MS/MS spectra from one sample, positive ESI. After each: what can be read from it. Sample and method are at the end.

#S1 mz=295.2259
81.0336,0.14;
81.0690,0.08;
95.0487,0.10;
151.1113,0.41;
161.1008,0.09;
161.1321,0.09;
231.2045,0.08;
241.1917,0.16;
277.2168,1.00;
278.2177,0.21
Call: Ion formula C18H31O3+; adduct and structure open. RT 4.7 min.
Fragment ions: 277.2168: C18H29O2+ (loss of H2O); 161.1321: C12H17+ (loss of C6H14O3); 151.1113: C10H15O+ (loss of C8H16O2); 95.0487: C6H7O+; 81.0690: C6H9+; 81.0336: C5H5O+

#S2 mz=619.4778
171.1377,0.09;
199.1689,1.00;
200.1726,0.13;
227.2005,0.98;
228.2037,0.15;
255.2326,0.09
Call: Ion formula C34H67O9+; adduct and structure open. This ion alone may not settle the call. RT 7.2 min.
Fragment ions: 255.2326: C16H31O2+; 227.2005: C14H27O2+; 199.1689: C12H23O2+; 171.1377: C10H19O2+

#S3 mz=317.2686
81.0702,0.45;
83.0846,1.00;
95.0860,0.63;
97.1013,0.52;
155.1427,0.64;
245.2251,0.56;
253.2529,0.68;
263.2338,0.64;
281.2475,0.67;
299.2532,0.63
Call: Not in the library, but it fragments like 8-hydroxy-8-(3-octyloxiran-2-yl)octanoic acid (CCCCCCCCC1OC1C(O)CCCCCCC(=O)O) offset by +2.0157 = +H2. Ion C18H37O4+, neutral C18H36O4. Treat the relationship as a lead only. RT 4.1 min.
Fragment ions: 281.2475: C18H33O2+ (loss of 2 H2O); 253.2529: C17H33O+ (loss of CH2O2 + H2O); 245.2251: C18H29+ (loss of H8O4); 155.1427: C10H19O+ (loss of C8H18O3); 97.1013: C7H13+; 95.0860: C7H11+; 83.0846: C6H11+; 81.0702: C6H9+

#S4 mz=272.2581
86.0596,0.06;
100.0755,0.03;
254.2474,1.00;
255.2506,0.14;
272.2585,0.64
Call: Ion C16H34NO2+, likely [M+H]+ of C16H33NO2; structure open. RT 4.0 min.
Fragment ions: 272.2585: precursor; 254.2474: C16H32NO+ (loss of H2O); 86.0596: C4H8NO+ (loss of C12H26O)
Ranked candidates for C16H33NO2 [M+H]+: CCCCCCCCCCCCN1CCOC(O)C1 (in silico) (11%); something else (89%)

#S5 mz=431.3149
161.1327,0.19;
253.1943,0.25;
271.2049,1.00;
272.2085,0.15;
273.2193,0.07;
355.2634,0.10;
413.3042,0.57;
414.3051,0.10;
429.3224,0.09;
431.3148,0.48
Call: Ion formula C27H43O4+; adduct and structure open. RT 4.8 min.
Fragment ions: 431.3148: precursor; 413.3042: C27H41O3+ (loss of H2O); 355.2634: C24H35O2+ (loss of C3H8O2); 273.2193: C19H29O+ (loss of C8H14O3); 271.2049: C19H27O+ (loss of C8H16O3); 253.1943: C19H25+ (loss of C8H18O4); 161.1327: C12H17+

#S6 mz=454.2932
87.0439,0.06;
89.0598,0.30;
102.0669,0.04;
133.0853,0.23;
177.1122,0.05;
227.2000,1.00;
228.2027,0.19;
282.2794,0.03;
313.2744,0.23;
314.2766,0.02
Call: Ion formula C21H45NO7P+; adduct and structure open. RT 4.3 min.
Fragment ions: 313.2744: C19H37O3+ (loss of C2H8NO4P); 227.2000: C14H27O2+; 177.1122: C8H17O4+; 133.0853: C6H13O3+; 89.0598: C4H9O2+; 87.0439: C4H7O2+

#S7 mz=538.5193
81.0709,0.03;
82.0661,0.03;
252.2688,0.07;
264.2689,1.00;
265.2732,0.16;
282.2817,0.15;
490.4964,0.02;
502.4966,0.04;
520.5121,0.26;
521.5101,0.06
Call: [M+H]+ of Cer 18:1;O2/16:0, C34H67NO3; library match, given at the level the spectrum supports. Double-bond positions are not determined. RT 8.9 min.
Fragment ions: 502.4966: C34H64NO+ (loss of 2 H2O); 490.4964: C33H64NO+ (loss of CH4O2); 264.2689: C18H34N+; 252.2688: C17H34N+

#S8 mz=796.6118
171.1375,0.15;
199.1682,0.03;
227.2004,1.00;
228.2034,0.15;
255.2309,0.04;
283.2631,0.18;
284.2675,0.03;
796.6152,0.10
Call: Ion C42H86NO12+, likely [M+NH4]+ of C42H82O12; structure open. RT 7.4 min.
Fragment ions: 796.6152: precursor; 283.2631: C18H35O2+; 227.2004: C14H27O2+; 171.1375: C10H19O2+
Ranked candidates for C42H82O12 [M+NH4]+: CCCCCCCCCCCC(=O)OCCOCCOCCOCCOCCOCCOCCOCCOCCOC(=O)CCCCCCCCCCC (44%); CCCCCCCCCCCCCC(=O)OCCOCCOCCOCCOCCOCCOCCOCCOCCOC(=O)CCCCCCCCC (in silico) (6%); something else (50%)

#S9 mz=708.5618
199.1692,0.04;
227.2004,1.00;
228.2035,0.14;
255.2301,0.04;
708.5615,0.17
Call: Ion C38H78NO10+, likely [M+NH4]+ of C38H74O10; structure open. Likely class: Glycerolipids. RT 7.6 min.
Fragment ions: 708.5615: precursor; 255.2301: C16H31O2+; 227.2004: C14H27O2+
Ranked candidates for C38H74O10 [M+NH4]+: CCCCCCCCCCCC(=O)OCCOCCOCCOCCOCCOCCOCCOC(=O)CCCCCCCCCCC (48%); something else (52%)

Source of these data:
Organism or sample type: Homo sapiens
Instrument: maXis
Sample metadata: treatment: diet with fewer than 10 types of plants; method: maXis QTOF LC-MS
Title: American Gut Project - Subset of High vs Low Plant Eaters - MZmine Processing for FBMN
Tags: Metabolomics, Feature Based Molecular Networking
MassIVE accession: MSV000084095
